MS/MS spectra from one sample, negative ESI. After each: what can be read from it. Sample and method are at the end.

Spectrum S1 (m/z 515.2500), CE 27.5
(57.0345, 100) (C3H5O-); (59.0138, 71) (C2H3O2-); (71.0138, 12) (C3H3O2-); (73.0294, 2); (81.0347, 2); (85.0296, 8) (C4H5O2-); (89.0245, 2); (99.0451, 72) (C5H7O2-); (101.0241, 14) (C4H5O3-); (113.0246, 6) (C5H5O3-); (125.0245, 34) (C6H5O3-); (139.1131, 6) (C9H15O-); (191.0560, 3); (191.1447, 3); (209.1549, 7) (C13H21O2-); (371.2078, 8) (C19H31O7-); (413.2192, 3); (515.2474, 5) (C25H39O11- precursor)
What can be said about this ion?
The ion is C25H39O11-. Likely class: Saccharolipids. Confidence 1.00.

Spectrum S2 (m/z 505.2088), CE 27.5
(59.0139, 7) (C2H3O2-); (121.0298, 4); (134.0374, 13) (C8H6O2-•); (151.0038, 5); (151.0403, 7) (C8H7O3-); (162.0320, 4); (173.0606, 9) (C11H9O2-); (179.0353, 8) (C9H7O4-); (180.0428, 4); (191.0714, 5) (C11H11O3-); (192.0795, 5); (193.0509, 12) (C10H9O4-); (205.0512, 7) (C11H9O4-); (206.0581, 5); (224.0690, 16) (C11H12O5-•); (271.0616, 6) (C15H11O5-); (343.1192, 9) (C19H19O6-); (343.1554, 100) (C20H23O5-)
What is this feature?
C26H33O10-; most likely C26H34O10 as [M-H]-. No structure assigned. Confidence 0.94.

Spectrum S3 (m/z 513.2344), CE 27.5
(57.0346, 91) (C3H5O-); (59.0139, 100) (C2H3O2-); (71.0138, 30) (C3H3O2-); (73.0294, 19) (C3H5O2-); (83.0140, 7) (C4H3O2-); (85.0294, 10) (C4H5O2-); (89.0244, 20) (C3H5O3-); (99.0451, 60) (C5H7O2-); (101.0244, 39) (C4H5O3-); (113.0245, 17) (C5H5O3-); (119.0350, 10) (C4H7O4-); (123.0451, 5) (C7H7O2-); (125.0244, 33) (C6H5O3-); (137.0972, 15) (C9H13O-); (143.0348, 4) (C6H7O4-); (161.0456, 14) (C6H9O5-); (179.0567, 7) (C6H11O6-); (513.2364, 4) (C25H37O11- precursor)
Identity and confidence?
The ion is C25H37O11-. Confidence 1.00.

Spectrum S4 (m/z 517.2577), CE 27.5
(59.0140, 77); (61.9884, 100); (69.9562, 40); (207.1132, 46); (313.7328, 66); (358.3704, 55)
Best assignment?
Unknown.

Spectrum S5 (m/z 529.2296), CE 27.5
(57.0346, 92) (C3H5O-); (59.0139, 100) (C2H3O2-); (71.0139, 28) (C3H3O2-); (85.0296, 14) (C4H5O2-); (89.0246, 11) (C3H5O3-); (96.9601, 28); (98.9560, 29); (99.0452, 88) (C5H7O2-); (101.0244, 22) (C4H5O3-); (113.0245, 18) (C5H5O3-); (125.0245, 57) (C6H5O3-); (152.0842, 14) (C9H12O2-•); (153.0922, 33) (C9H13O2-); (205.1233, 19) (C13H17O2-); (367.1762, 29) (C19H27O7-); (385.1874, 22) (C19H29O8-); (427.1964, 13) (C21H31O9-); (529.2229, 8)
What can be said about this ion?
The ion is C25H37O12-. Confidence 1.00.

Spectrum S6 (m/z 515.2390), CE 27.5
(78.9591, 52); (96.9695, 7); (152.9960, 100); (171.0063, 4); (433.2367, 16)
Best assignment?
Unknown.

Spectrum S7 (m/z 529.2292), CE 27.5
(57.0345, 100) (C3H5O-); (59.0138, 97) (C2H3O2-); (71.0137, 34) (C3H3O2-); (73.0294, 46) (C3H5O2-); (83.0139, 11) (C4H3O2-); (83.0502, 26) (C5H7O-); (89.0244, 22) (C3H5O3-); (99.0451, 71) (C5H7O2-); (101.0243, 58) (C4H5O3-); (113.0246, 21) (C5H5O3-); (119.0349, 10) (C4H7O4-); (123.0451, 29) (C7H7O2-); (125.0246, 37) (C6H5O3-); (161.0455, 28) (C6H9O5-); (174.0168, 9); (179.0560, 9) (C6H11O6-); (323.0983, 12) (C12H19O10-); (529.2302, 38) (C25H37O12- precursor)
Which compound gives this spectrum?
The ion is C25H37O12-. Confidence 1.00.

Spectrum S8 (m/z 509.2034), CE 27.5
(59.0138, 41) (C2H3O2-); (61.9884, 21); (71.0138, 18) (C3H3O2-); (89.0245, 14) (C3H5O3-); (101.0244, 12) (C4H5O3-); (113.0245, 7) (C5H5O3-); (119.0348, 7) (C4H7O4-); (121.0296, 8) (C7H5O2-); (140.0718, 10); (180.0795, 8) (C10H12O3-•); (181.0867, 10) (C10H13O3-); (193.0865, 8) (C11H13O3-); (317.1397, 16) (C18H21O5-); (329.1386, 10) (C19H21O5-); (347.1506, 12) (C19H23O6-); (479.1938, 12) (C24H31O10- (CH2O lost)); (491.1926, 10) (C25H31O10- (H2O lost)); (509.2036, 100) (C25H33O11- precursor)
What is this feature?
The ion is C25H33O11-. Confidence 1.00.

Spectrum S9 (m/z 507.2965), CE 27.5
(78.9589, 3); (117.0343, 2); (133.0295, 28) (C8H5O2-); (134.0375, 7); (135.0453, 18) (C8H7O2-); (137.0244, 4); (152.9958, 5); (161.0245, 100) (C9H5O3-); (179.0349, 5) (C9H7O4-); (271.2281, 9) (C16H31O3-); (279.2333, 11) (C18H31O2-); (347.2591, 8) (C22H35O3-); (415.2496, 36) (C25H35O5- (C3H8O3 lost)); (433.2603, 9) (C25H37O6- (C3H6O2 lost)); (507.2968, 50) (C28H43O8- precursor)
Annotation?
C28H43O8-; most likely C28H44O8 as [M-H]-. No structure assigned. Confidence 1.00.
Structure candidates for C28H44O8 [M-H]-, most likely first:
  19% O=C(C=Cc1ccc(O)c(O)c1)OCCCCCCCCCCCCCCCC(=O)OCC(O)CO (in silico)
  81% other

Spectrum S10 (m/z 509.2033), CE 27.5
(121.0297, 4) (C7H5O2-); (122.0375, 8); (123.0453, 4) (C7H7O2-); (135.0453, 25) (C8H7O2-); (149.0607, 5) (C9H9O2-); (161.0609, 12) (C10H9O2-); (180.0793, 50) (C10H12O3-•); (181.0871, 16) (C10H13O3-); (192.0796, 10) (C11H12O3-•); (193.0872, 14) (C11H13O3-); (194.0588, 5); (209.0820, 8) (C11H13O4-); (212.0699, 5); (314.1164, 7); (317.1397, 46) (C18H21O5-); (329.1400, 23) (C19H21O5-); (347.1504, 100) (C19H23O6-); (509.2031, 34) (C25H33O11- precursor)
What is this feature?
C25H33O11-; most likely C25H34O11 as [M-H]-. No structure assigned. Confidence 0.99.

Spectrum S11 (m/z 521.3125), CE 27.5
(61.9884, 19); (105.0348, 24) (C7H5O-); (133.0296, 100) (C8H5O2-); (134.0374, 15) (C8H6O2-•); (135.0453, 6) (C8H7O2-); (137.0250, 5) (C7H5O3-); (148.0526, 5); (152.9960, 5); (160.0167, 48); (161.0248, 27) (C9H5O3-); (175.0403, 84) (C10H7O3-); (271.2269, 16); (345.2061, 7) (C21H29O4-); (361.2751, 5) (C23H37O3-); (415.2506, 9) (C25H35O5-); (429.2629, 25); (447.2744, 48) (C26H39O6- (C3H6O2 lost)); (521.3118, 99) (C29H45O8- precursor)
Which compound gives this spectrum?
The ion is C29H45O8-. Likely class: Cinnamic acids and derivatives. Confidence 1.00.

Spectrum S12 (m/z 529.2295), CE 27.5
(57.0345, 100) (C3H5O-); (59.0139, 64) (C2H3O2-); (71.0138, 24) (C3H3O2-); (73.0294, 17) (C3H5O2-); (89.0246, 14) (C3H5O3-); (99.0452, 63) (C5H7O2-); (101.0244, 33) (C4H5O3-); (125.0244, 37) (C6H5O3-); (138.0687, 16) (C8H10O2-•); (151.0765, 16) (C9H11O2-); (152.0843, 19) (C9H12O2-•); (153.0922, 67) (C9H13O2-); (179.1076, 15) (C11H15O2-); (205.1237, 40) (C13H17O2-); (223.1341, 21) (C13H19O3-); (367.1767, 14) (C19H27O7-); (385.1872, 24) (C19H29O8-); (529.2307, 28) (C25H37O12- precursor)
Annotation?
The ion is C25H37O12-. Confidence 1.00.

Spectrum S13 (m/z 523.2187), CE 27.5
(93.0346, 2); (109.0295, 7) (C6H5O2-); (121.0295, 24) (C7H5O2-); (122.0374, 21) (C7H6O2-•); (123.0452, 3); (135.0452, 3); (137.0245, 2); (147.0453, 10) (C9H7O2-); (154.0274, 2); (161.0607, 3); (165.0557, 34) (C9H9O3-); (179.0714, 12) (C10H11O3-); (315.1243, 3); (346.1425, 13) (C19H22O6-•); (361.1662, 100) (C20H25O6-)
Annotation?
C26H35O11-; most likely C26H36O11 as [M-H]-. No structure assigned. Likely class: Lignan glycosides. Confidence 1.00.
Structure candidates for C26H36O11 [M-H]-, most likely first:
  24% COc1cc(CC(CO)C(CO)Cc2ccc(OC3OC(CO)C(O)C(O)C3O)c(OC)c2)ccc1O
  5% Secoisolariciresinol monoglucoside, COc1cc(CC(CO)C(COC2OC(CO)C(O)C(O)C2O)Cc2ccc(O)c(OC)c2)ccc1O
  71% other

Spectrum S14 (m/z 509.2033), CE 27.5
(59.0138, 25) (C2H3O2-); (71.0140, 3); (121.0295, 6) (C7H5O2-); (122.0376, 5); (123.0456, 5) (C7H7O2-); (137.0247, 2); (149.0607, 10) (C9H9O2-); (151.0771, 5) (C9H11O2-); (164.0475, 6); (180.0422, 5); (192.0795, 5); (193.0872, 5) (C11H13O3-); (287.1306, 3); (329.1397, 100) (C19H21O5-); (347.1505, 22) (C19H23O6-); (509.1972, 10) (C25H33O11- precursor)
Identity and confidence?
C25H33O11-; most likely C25H34O11 as [M-H]-. No structure assigned. Confidence 0.98.

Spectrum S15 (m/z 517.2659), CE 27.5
(59.0139, 16) (C2H3O2-); (71.0138, 7) (C3H3O2-); (85.0296, 3); (89.0245, 6) (C3H5O3-); (101.0243, 9) (C4H5O3-); (113.0243, 4) (C5H5O3-); (137.0968, 4) (C9H13O-); (139.1127, 4); (141.0921, 7) (C8H13O2-); (165.1284, 9) (C11H17O-); (167.1078, 4); (219.1754, 10) (C15H23O-); (237.1859, 4); (245.1546, 4); (253.0931, 17) (C9H17O8-); (263.1652, 30) (C16H23O3-); (281.1758, 100) (C16H25O4-); (517.2645, 10) (C25H41O11- precursor)
Annotation?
The ion is C25H41O11-. Confidence 0.97.

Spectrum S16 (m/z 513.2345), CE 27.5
(57.0345, 93) (C3H5O-); (59.0138, 24) (C2H3O2-); (71.0138, 7) (C3H3O2-); (73.0296, 3); (81.0346, 3); (85.0296, 3); (99.0451, 31) (C5H7O2-); (101.0245, 13) (C4H5O3-); (109.0661, 5) (C7H9O-); (113.0246, 2); (125.0244, 20) (C6H5O3-); (137.0972, 6) (C9H13O-); (161.0460, 4); (192.1159, 18) (C12H16O2-•); (203.0570, 2); (207.1393, 100) (C13H19O2-); (513.2361, 4) (C25H37O11- precursor)
What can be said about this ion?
C25H37O11-; most likely C25H38O11 as [M-H]-. No structure assigned. Confidence 0.89.
Structure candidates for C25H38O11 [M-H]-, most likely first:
  6% CC1=CC(=O)CC(C)(C)C1C=CC(C)OC1OC(COC(=O)CC(C)(O)CC(=O)O)C(O)C(O)C1O (in silico)
  5% CC1=CC(=O)CC(C)(C)C1C=CC(C)OC1OC(CO)C(O)C(OC(=O)CC(C)(O)CC(=O)O)C1O (in silico)
  89% other

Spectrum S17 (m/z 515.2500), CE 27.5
(57.0345, 100) (C3H5O-); (59.0138, 60) (C2H3O2-); (71.0138, 21) (C3H3O2-); (73.0296, 8) (C3H5O2-); (83.0141, 4); (85.0296, 10) (C4H5O2-); (89.0246, 6) (C3H5O3-); (99.0451, 58) (C5H7O2-); (101.0244, 31) (C4H5O3-); (113.0242, 10) (C5H5O3-); (119.0352, 2); (125.0243, 28) (C6H5O3-); (143.0352, 3); (161.0451, 8) (C6H9O5-); (191.1443, 2); (203.0558, 4); (515.2511, 16) (C25H39O11- precursor)
Annotation?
C25H39O11-; most likely C25H40O11 as [M-H]-. No structure assigned. Likely class: Saccharolipids. Confidence 0.99.

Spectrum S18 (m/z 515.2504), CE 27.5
(57.0345, 100) (C3H5O-); (59.0139, 68) (C2H3O2-); (71.0139, 25) (C3H3O2-); (73.0295, 11) (C3H5O2-); (83.0139, 6) (C4H3O2-); (85.0296, 12) (C4H5O2-); (89.0245, 9) (C3H5O3-); (95.0140, 3); (99.0452, 51) (C5H7O2-); (101.0244, 27) (C4H5O3-); (113.0245, 11) (C5H5O3-); (119.0349, 4); (125.0245, 21) (C6H5O3-); (134.0612, 4); (161.0457, 7) (C6H9O5-); (179.0559, 3); (371.2074, 4); (515.2498, 9) (C25H39O11- precursor)
What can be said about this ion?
C25H39O11-; most likely C25H40O11 as [M-H]-. No structure assigned. Likely class: Saccharolipids. Confidence 0.99.

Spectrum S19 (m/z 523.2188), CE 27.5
(122.0370, 7); (135.0453, 23) (C8H7O2-); (149.0608, 6) (C9H9O2-); (161.0609, 8) (C10H9O2-); (179.0711, 9) (C10H11O3-); (180.0793, 56) (C10H12O3-•); (192.0793, 12) (C11H12O3-•); (193.0867, 7) (C11H13O3-); (194.0586, 10); (195.0667, 5) (C10H11O4-); (212.0691, 7); (297.1137, 5) (C18H17O4-); (313.1084, 9) (C18H17O5-); (316.1325, 6); (328.1318, 12) (C19H20O5-•); (331.1555, 23) (C19H23O5-); (343.1552, 11) (C20H23O5-); (361.1660, 100) (C20H25O6-)
Which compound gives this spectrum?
C26H35O11-; most likely C26H36O11 as [M-H]-. No structure assigned. Confidence 1.00.

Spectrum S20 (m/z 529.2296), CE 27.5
(57.0346, 86) (C3H5O-); (59.0139, 35) (C2H3O2-); (71.0140, 7) (C3H3O2-); (73.0296, 6) (C3H5O2-); (99.0451, 56) (C5H7O2-); (101.0244, 19) (C4H5O3-); (109.0660, 6) (C7H9O-); (123.0450, 12) (C7H7O2-); (125.0244, 41) (C6H5O3-); (147.0813, 10) (C10H11O-); (161.0971, 10) (C11H13O-); (163.1128, 19) (C11H15O-); (179.1078, 99) (C11H15O2-); (181.1236, 12) (C11H17O2-); (187.1129, 13) (C13H15O-); (205.1236, 100) (C13H17O2-); (223.1339, 27) (C13H19O3-); (529.2288, 17) (C25H37O12- precursor)
What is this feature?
The ion is C25H37O12-. Confidence 1.00.

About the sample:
Organism listed for the study: Cycas revoluta
MS platform: Q Exactive
Title: Reference metabolome of Cycas revoluta, several tissues, redundant spectra removed
